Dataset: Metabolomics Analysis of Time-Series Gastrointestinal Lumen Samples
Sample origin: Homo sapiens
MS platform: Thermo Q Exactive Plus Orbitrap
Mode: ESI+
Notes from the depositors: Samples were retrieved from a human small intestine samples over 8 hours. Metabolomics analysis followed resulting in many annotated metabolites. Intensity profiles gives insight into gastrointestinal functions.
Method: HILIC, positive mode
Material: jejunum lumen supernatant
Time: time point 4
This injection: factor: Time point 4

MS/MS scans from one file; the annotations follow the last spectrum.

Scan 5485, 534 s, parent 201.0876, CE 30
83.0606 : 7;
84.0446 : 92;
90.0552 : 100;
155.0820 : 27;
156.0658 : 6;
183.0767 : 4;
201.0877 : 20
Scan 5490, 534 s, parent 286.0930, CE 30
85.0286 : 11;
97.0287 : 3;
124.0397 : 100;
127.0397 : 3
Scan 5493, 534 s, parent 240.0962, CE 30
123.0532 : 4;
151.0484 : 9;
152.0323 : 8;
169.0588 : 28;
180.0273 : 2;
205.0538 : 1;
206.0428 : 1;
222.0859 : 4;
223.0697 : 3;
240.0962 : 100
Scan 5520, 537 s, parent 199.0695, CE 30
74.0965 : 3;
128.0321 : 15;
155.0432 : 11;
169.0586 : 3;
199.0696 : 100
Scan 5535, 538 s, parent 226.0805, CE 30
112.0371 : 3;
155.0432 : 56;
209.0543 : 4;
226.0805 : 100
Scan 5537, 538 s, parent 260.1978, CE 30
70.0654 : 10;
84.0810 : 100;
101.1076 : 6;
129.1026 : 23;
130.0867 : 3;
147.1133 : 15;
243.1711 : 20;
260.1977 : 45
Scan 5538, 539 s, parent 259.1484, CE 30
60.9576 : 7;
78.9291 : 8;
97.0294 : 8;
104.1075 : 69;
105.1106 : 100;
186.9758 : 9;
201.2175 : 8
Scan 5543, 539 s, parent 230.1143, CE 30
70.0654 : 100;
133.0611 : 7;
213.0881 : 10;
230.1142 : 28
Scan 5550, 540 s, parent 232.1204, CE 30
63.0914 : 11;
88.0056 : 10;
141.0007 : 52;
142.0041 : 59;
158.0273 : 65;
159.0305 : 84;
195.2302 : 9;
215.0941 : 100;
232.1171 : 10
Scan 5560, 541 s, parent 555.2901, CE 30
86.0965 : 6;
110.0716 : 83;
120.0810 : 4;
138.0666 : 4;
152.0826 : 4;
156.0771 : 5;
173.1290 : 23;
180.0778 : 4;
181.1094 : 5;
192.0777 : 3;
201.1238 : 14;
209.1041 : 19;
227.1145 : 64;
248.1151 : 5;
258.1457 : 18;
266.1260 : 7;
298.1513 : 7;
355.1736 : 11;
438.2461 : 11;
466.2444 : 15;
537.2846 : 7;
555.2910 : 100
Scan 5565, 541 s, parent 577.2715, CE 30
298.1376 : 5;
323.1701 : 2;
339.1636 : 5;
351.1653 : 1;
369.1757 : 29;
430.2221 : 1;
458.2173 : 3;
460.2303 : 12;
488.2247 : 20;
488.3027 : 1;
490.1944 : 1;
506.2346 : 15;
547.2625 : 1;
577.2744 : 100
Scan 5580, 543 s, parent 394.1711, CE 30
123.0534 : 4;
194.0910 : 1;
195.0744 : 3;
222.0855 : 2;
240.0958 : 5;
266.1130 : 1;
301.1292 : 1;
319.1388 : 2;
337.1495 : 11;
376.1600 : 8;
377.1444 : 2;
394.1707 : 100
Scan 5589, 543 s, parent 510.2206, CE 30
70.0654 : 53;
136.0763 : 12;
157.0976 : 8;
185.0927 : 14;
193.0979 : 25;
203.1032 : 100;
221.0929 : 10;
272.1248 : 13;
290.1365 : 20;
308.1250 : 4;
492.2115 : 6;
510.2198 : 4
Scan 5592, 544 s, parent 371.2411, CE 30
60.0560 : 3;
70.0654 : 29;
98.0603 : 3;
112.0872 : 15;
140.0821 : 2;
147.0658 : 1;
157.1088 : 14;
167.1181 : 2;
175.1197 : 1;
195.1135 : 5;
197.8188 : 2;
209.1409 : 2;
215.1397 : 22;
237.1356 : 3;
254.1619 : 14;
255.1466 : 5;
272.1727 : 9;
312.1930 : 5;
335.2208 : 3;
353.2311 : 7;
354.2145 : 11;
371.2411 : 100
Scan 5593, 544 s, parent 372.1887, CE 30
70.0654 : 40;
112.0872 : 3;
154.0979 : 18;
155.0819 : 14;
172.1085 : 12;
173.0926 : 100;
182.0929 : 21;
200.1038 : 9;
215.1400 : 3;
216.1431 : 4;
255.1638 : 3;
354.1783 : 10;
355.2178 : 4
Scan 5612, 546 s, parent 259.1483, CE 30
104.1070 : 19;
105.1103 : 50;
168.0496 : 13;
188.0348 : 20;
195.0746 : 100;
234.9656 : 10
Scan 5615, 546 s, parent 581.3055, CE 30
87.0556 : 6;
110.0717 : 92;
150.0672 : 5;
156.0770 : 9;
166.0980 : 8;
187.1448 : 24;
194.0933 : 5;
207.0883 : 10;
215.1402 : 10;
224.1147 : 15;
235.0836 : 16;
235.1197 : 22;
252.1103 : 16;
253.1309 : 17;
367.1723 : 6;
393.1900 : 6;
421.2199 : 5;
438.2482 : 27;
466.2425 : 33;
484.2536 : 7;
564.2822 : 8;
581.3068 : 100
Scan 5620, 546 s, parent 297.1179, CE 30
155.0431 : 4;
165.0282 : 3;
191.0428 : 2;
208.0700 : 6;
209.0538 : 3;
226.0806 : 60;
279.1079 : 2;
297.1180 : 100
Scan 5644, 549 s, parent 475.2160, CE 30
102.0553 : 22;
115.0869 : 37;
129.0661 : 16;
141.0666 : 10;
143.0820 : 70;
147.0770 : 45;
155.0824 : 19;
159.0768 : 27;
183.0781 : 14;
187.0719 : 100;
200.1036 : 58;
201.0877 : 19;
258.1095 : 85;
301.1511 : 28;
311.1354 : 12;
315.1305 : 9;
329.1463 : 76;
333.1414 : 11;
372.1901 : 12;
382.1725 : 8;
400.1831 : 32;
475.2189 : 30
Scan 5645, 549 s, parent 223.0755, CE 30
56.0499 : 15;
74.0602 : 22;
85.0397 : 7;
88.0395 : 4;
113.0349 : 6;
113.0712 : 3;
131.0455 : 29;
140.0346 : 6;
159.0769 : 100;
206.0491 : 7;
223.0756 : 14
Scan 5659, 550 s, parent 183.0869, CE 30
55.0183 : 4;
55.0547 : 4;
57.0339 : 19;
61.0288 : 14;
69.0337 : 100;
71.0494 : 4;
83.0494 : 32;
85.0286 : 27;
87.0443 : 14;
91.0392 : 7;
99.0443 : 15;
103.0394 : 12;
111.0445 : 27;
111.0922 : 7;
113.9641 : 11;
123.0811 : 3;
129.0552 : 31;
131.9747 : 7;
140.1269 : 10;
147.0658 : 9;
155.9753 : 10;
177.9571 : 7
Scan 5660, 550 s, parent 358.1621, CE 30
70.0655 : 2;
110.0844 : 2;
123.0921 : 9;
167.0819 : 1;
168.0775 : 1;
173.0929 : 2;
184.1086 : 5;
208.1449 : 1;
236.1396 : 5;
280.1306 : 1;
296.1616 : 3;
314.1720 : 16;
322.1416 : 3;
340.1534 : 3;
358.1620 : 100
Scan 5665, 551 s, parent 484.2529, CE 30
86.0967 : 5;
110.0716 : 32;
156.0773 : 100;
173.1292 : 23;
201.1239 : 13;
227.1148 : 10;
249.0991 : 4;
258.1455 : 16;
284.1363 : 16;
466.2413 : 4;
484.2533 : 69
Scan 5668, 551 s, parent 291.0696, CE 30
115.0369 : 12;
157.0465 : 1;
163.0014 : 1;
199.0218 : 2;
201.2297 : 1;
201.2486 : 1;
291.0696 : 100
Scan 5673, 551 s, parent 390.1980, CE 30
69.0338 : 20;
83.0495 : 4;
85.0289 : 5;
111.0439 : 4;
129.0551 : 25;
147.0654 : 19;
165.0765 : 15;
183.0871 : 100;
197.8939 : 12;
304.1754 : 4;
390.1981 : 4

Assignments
5485 (201.0876): Ion formula C8H13N2O4+; adduct and structure open. Class: Carboxylic acids and derivatives.
Annotated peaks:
- 83.0606 = C4H7N2+
- 84.0446 = C4H6NO+
- 90.0552 = C3H8NO2+
- 155.0820 = C7H11N2O2+
- 156.0658 = C7H10NO3+
- 201.0877 = C8H13N2O4+ (precursor)
5490 (286.0930): Ion formula C12H16NO7+; adduct and structure open.
Chance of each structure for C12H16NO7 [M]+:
- N-Glucosylnicotinate, O=C(O)c1ccc[n+](C2OC(CO)C(O)C(O)C2O)c1 0.42
- not listed 0.58
Annotated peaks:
- 85.0286 = C4H5O2+
- 124.0397 = C6H6NO2+
5493 (240.0962): Alanyl-l-glutamine, CC(N)C(=O)NC(CCC(N)=O)C(=O)O or a close isomer (C8H15N3O4, [M+Na]+). Class: Carboxylic acids and derivatives.
Chance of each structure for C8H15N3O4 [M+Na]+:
- Alanyl-l-glutamine, CC(N)C(=O)NC(CCC(N)=O)C(=O)O 0.97
- not listed 0.03
Annotated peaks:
- 123.0532 = C4H8N2NaO+
- 151.0484 = C5H8N2NaO2+
- 152.0323 = C5H7NNaO3+
- 169.0588 = C5H10N2NaO3+
- 180.0273 = C6H7NNaO4+
- 222.0859 = C8H13N3NaO3+
- 223.0697 = C8H12N2NaO4+
- 240.0962 = C8H15N3NaO4+ (precursor)
5520 (199.0695): C6H12N2NaO4+; most likely C6H12N2O4 as [M+Na]+. No structure assigned.
Annotated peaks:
- 74.0965 = C4H12N+
- 128.0321 = C3H7NNaO3+
- 155.0432 = C4H8N2NaO3+
- 169.0586 = C5H10N2NaO3+
- 199.0696 = C6H12N2NaO4+ (precursor)
5535 (226.0805): C7H13N3NaO4+; most likely C7H13N3O4 as [M+Na]+. No structure assigned. Class: Carboxylic acids and derivatives.
Chance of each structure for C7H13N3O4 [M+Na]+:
- ala-asn, CC(N)C(=O)NC(CC(N)=O)C(=O)O 0.26
- Asn-Ala, CC(NC(=O)C(N)CC(N)=O)C(=O)O 0.07
- not listed 0.67
Annotated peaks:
- 112.0371 = C3H7NNaO2+
- 155.0432 = C4H8N2NaO3+
- 209.0543 = C7H10N2NaO4+
- 226.0805 = C7H13N3NaO4+ (precursor)
5537 (260.1978): Level 2: H-Lys-Leu-OH | C12H25N3O3 | [M+H]+ | CC(C)CC(NC(=O)C(N)CCCCN)C(=O)O Alternative with the same formula: Lysyl-Isoleucine (CCC(C)C(NC(=O)C(N)CCCCN)C(=O)O). Belongs to Carboxylic acids and derivatives.
Annotated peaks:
- 84.0810 = C5H10N+
- 101.1076 = C5H13N2+
- 129.1026 = C6H13N2O+
- 130.0867 = C6H12NO2+
- 147.1133 = C6H15N2O2+
- 243.1711 = C12H23N2O3+
- 260.1977 = C12H26N3O3+ (precursor)
5538 (259.1484): No confident match or formula.
5543 (230.1143): Unknown.
5550 (232.1204): Not annotated.
5560 (555.2901): C23H39N8O8+; most likely C23H38N8O8 as [M+H]+. No structure assigned. Class: Polypeptides.
Annotated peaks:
- 86.0965 = C5H12N+
- 110.0716 = C5H8N3+
- 120.0810 = C8H10N+
- 138.0666 = C6H8N3O+
- 152.0826 = C7H10N3O+
- 156.0771 = C6H10N3O2+
- 173.1290 = C8H17N2O2+
- 180.0778 = C8H10N3O2+
- 181.1094 = C8H13N4O+
- 201.1238 = C9H17N2O3+
- 209.1041 = C9H13N4O2+
- 227.1145 = C9H15N4O3+
- 248.1151 = C11H14N5O2+
- 258.1457 = C11H20N3O4+
- 266.1260 = C11H16N5O3+
- 355.1736 = C14H23N6O5+
- 438.2461 = C19H32N7O5+
- 555.2910 = C23H39N8O8+ (precursor)
5565 (577.2715): C23H38N8NaO8+; most likely C23H38N8O8 as [M+Na]+. No structure assigned. Class: Polypeptides. Another ion of the same compound would help confirm this.
Annotated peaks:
- 298.1376 = C11H21N3NaO5+
- 339.1636 = C10H23N6O7+
- 458.2173 = C21H28N7O5+
- 488.2247 = C20H31N7NaO6+
- 506.2346 = C20H33N7NaO7+
- 547.2625 = C22H36N8NaO7+
- 577.2744 = C23H38N8NaO8+ (precursor)
5580 (394.1711): C15H25N5NaO6+; most likely C15H25N5O6 as [M+Na]+. No structure assigned. Class: Polypeptides.
Chance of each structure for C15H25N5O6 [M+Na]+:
- CC(NC(=O)C(N)CCC(N)=O)C(=O)N1CCCC1C(=O)NCC(=O)O (in silico) 0.23
- not listed 0.77
Annotated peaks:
- 123.0534 = C4H8N2NaO+
- 194.0910 = C7H13N3NaO2+
- 195.0744 = C7H12N2NaO3+
- 222.0855 = C8H13N3NaO3+
- 240.0958 = C8H15N3NaO4+
- 319.1388 = C13H20N4NaO4+
- 337.1495 = C13H22N4NaO5+
- 376.1600 = C15H23N5NaO5+
- 377.1444 = C15H22N4NaO6+
- 394.1707 = C15H25N5NaO6+ (precursor)
5589 (510.2206): C22H32N5O9+; most likely C22H31N5O9 as [M+H]+. No structure assigned. Class: Polypeptides.
Chance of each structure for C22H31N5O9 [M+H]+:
- NCC(=O)NC(Cc1ccc(O)cc1)C(=O)NC(CO)C(=O)N1CCCC1C(=O)NC(CO)C(=O)O (in silico) 0.21
- not listed 0.79
Annotated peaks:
- 70.0654 = C4H8N+
- 136.0763 = C8H10NO+
- 157.0976 = C7H13N2O2+
- 185.0927 = C8H13N2O3+
- 193.0979 = C10H13N2O2+
- 203.1032 = C8H15N2O4+
- 221.0929 = C11H13N2O3+
- 272.1248 = C11H18N3O5+
- 308.1250 = C14H18N3O5+
- 492.2115 = C22H30N5O8+
- 510.2198 = C22H32N5O9+ (precursor)
5592 (371.2411): C16H31N6O4+; most likely C16H30N6O4 as [M+H]+. No structure assigned. Class: Carboxylic acids and derivatives.
Chance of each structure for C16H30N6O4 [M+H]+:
- Arg-Pro-Val, CC(C)C(NC(=O)C1CCCN1C(=O)C(N)CCCN=C(N)N)C(=O)O 0.47
- not listed 0.53
Annotated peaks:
- 70.0654 = C4H8N+
- 98.0603 = C5H8NO+
- 112.0872 = C5H10N3+
- 140.0821 = C6H10N3O+
- 157.1088 = C6H13N4O+
- 167.1181 = C9H15N2O+
- 175.1197 = C6H15N4O2+
- 195.1135 = C10H15N2O2+
- 209.1409 = C10H17N4O+
- 215.1397 = C10H19N2O3+
- 237.1356 = C11H17N4O2+
- 254.1619 = C11H20N5O2+
- 255.1466 = C11H19N4O3+
- 272.1727 = C11H22N5O3+
- 312.1930 = C15H26N3O4+
- 335.2208 = C16H27N6O2+
- 353.2311 = C16H29N6O3+
- 354.2145 = C16H28N5O4+
- 371.2411 = C16H31N6O4+ (precursor)
5593 (372.1887): C15H26N5O6+; most likely C15H25N5O6 as [M+H]+. No structure assigned. Class: Polypeptides.
Chance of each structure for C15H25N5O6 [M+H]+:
- CC(NC(=O)C(N)CCC(N)=O)C(=O)N1CCCC1C(=O)NCC(=O)O (in silico) 0.19
- not listed 0.81
Annotated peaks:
- 70.0654 = C4H8N+
- 154.0979 = C7H12N3O+
- 155.0819 = C7H11N2O2+
- 172.1085 = C7H14N3O2+
- 173.0926 = C7H13N2O3+
- 182.0929 = C8H12N3O2+
- 200.1038 = C8H14N3O3+
- 354.1783 = C15H24N5O5+
5612 (259.1483): Unknown.
5615 (581.3055): C25H41N8O8+; most likely C25H40N8O8 as [M+H]+. No structure assigned. Class: Polypeptides.
Chance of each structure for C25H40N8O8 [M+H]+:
- CC(C)CC(NC(=O)C(N)C(C)O)C(=O)NC(CC(N)=O)C(=O)NC(Cc1cnc[nH]1)C(=O)N1CCCC1C(=O)O (in silico) 0.06
- CCC(C)C(NC(=O)C(N)C(C)O)C(=O)NC(CC(N)=O)C(=O)NC(Cc1cnc[nH]1)C(=O)N1CCCC1C(=O)O (in silico) 0.04
- not listed 0.90
Annotated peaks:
- 87.0556 = C3H7N2O+
- 110.0717 = C5H8N3+
- 150.0672 = C7H8N3O+
- 156.0770 = C6H10N3O2+
- 166.0980 = C8H12N3O+
- 187.1448 = C9H19N2O2+
- 194.0933 = C9H12N3O2+
- 207.0883 = C9H11N4O2+
- 215.1402 = C10H19N2O3+
- 224.1147 = C9H14N5O2+
- 235.0836 = C10H11N4O3+
- 235.1197 = C11H15N4O2+
- 252.1103 = C10H14N5O3+
- 253.1309 = C11H17N4O3+
- 367.1723 = C15H23N6O5+
- 393.1900 = C17H25N6O5+
- 421.2199 = C19H29N6O5+
- 466.2425 = C20H32N7O6+
- 484.2536 = C20H34N7O7+
- 581.3068 = C25H41N8O8+ (precursor)
5620 (297.1179): C10H18N4NaO5+; most likely C10H18N4O5 as [M+Na]+. No structure assigned.
Chance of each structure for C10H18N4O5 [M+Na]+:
- Ala-Asn-Ala, CC(N)C(=O)NC(CC(N)=O)C(=O)NC(C)C(=O)O 0.22
- not listed 0.78
Annotated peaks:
- 155.0431 = C4H8N2NaO3+
- 165.0282 = C5H6N2NaO3+
- 208.0700 = C7H11N3NaO3+
- 209.0538 = C7H10N2NaO4+
- 226.0806 = C7H13N3NaO4+
- 279.1079 = C10H16N4NaO4+
- 297.1180 = C10H18N4NaO5+ (precursor)
5644 (475.2160): C18H31N6O9+; most likely C18H30N6O9 as [M+H]+. No structure assigned. Class: Polypeptides.
Annotated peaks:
- 102.0553 = C4H8NO2+
- 115.0869 = C5H11N2O+
- 129.0661 = C5H9N2O2+
- 141.0666 = C6H9N2O2+
- 143.0820 = C6H11N2O2+
- 147.0770 = C5H11N2O3+
- 155.0824 = C7H11N2O2+
- 159.0768 = C6H11N2O3+
- 187.0719 = C7H11N2O4+
- 200.1036 = C8H14N3O3+
- 201.0877 = C8H13N2O4+
- 258.1095 = C10H16N3O5+
- 301.1511 = C12H21N4O5+
- 315.1305 = C12H19N4O6+
- 329.1463 = C13H21N4O6+
- 333.1414 = C12H21N4O7+
- 382.1725 = C16H24N5O6+
- 400.1831 = C16H26N5O7+
- 475.2189 = C18H31N6O9+ (precursor)
5645 (223.0755): C7H15N2O4S+; most likely C7H14N2O4S as [M+H]+. No structure assigned. Class: Carboxylic acids and derivatives.
Chance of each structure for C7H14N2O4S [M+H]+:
- 2-[[(2S)-2-amino-4-methylsulfinylbutanoyl]amino]acetic acid, CS(=O)CCC(N)C(=O)NCC(=O)O (in silico) 0.17
- not listed 0.83
Annotated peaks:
- 56.0499 = C3H6N+
- 74.0602 = C3H8NO+
- 85.0397 = C3H5N2O+
- 113.0349 = C4H5N2O2+
- 131.0455 = C4H7N2O3+
- 140.0346 = C6H6NO3+
- 159.0769 = C6H11N2O3+
- 206.0491 = C7H12NO4S+
- 223.0756 = C7H15N2O4S+ (precursor)
5659 (183.0869): Tentative: Mannitol (C6H14O6, [M+H]+), OCC(O)C(O)C(O)C(O)CO, or a close isomer. (Organic oxygen compounds > Organooxygen compounds) Co-elutes with 5673, which gives this ion as a fragment: possibly formed in the source.
Annotated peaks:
- 55.0183 = C3H3O+
- 55.0547 = C4H7+
- 57.0339 = C3H5O+
- 61.0288 = C2H5O2+
- 69.0337 = C4H5O+
- 71.0494 = C4H7O+
- 83.0494 = C5H7O+
- 85.0286 = C4H5O2+
- 87.0443 = C4H7O2+
- 91.0392 = C3H7O3+
- 99.0443 = C5H7O2+
- 103.0394 = C4H7O3+
- 111.0445 = C6H7O2+
- 129.0552 = C6H9O3+
- 147.0658 = C6H11O4+
5660 (358.1621): Ion formula C15H24N3O7+; adduct and structure open.
Annotated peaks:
- 70.0655 = C4H8N+
- 123.0921 = C7H11N2+
- 167.0819 = C8H11N2O2+
- 168.0775 = C7H10N3O2+
- 173.0929 = C7H13N2O3+
- 184.1086 = C8H14N3O2+
- 236.1396 = C12H18N3O2+
- 280.1306 = C13H18N3O4+
- 296.1616 = C14H22N3O4+
- 314.1720 = C14H24N3O5+
- 322.1416 = C15H20N3O5+
- 358.1620 = C15H24N3O7+ (precursor)
5665 (484.2529): C20H34N7O7+; most likely C20H33N7O7 as [M+H]+. No structure assigned. Class: Polypeptides.
Annotated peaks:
- 86.0967 = C5H12N+
- 110.0716 = C5H8N3+
- 156.0773 = C6H10N3O2+
- 173.1292 = C8H17N2O2+
- 201.1239 = C9H17N2O3+
- 227.1148 = C9H15N4O3+
- 249.0991 = C11H13N4O3+
- 258.1455 = C11H20N3O4+
- 284.1363 = C11H18N5O4+
- 466.2413 = C20H32N7O6+
- 484.2533 = C20H34N7O7+ (precursor)
5668 (291.0696): C9H16NaO9+; most likely C9H16O9 as [M+Na]+. No structure assigned.
Chance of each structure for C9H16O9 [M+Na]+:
- O=C(O)C1OC(OCC(O)CO)C(O)C(O)C1O (in silico) 0.09
- O=C(O)C1OC(OC(CO)CO)C(O)C(O)C1O (in silico) 0.08
- not listed 0.83
Annotated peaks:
- 115.0369 = C3H8NaO3+
- 199.0218 = C6H8NaO6+
- 291.0696 = C9H16NaO9+ (precursor)
5673 (390.1980): C14H32NO11+; most likely C14H28O11 as [M+NH4]+. No structure assigned.
Annotated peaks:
- 69.0338 = C4H5O+
- 83.0495 = C5H7O+
- 85.0289 = C4H5O2+
- 129.0551 = C6H9O3+
- 147.0654 = C6H11O4+
- 165.0765 = C6H13O5+
- 183.0871 = C6H15O6+
- 390.1981 = C14H32NO11+ (precursor)
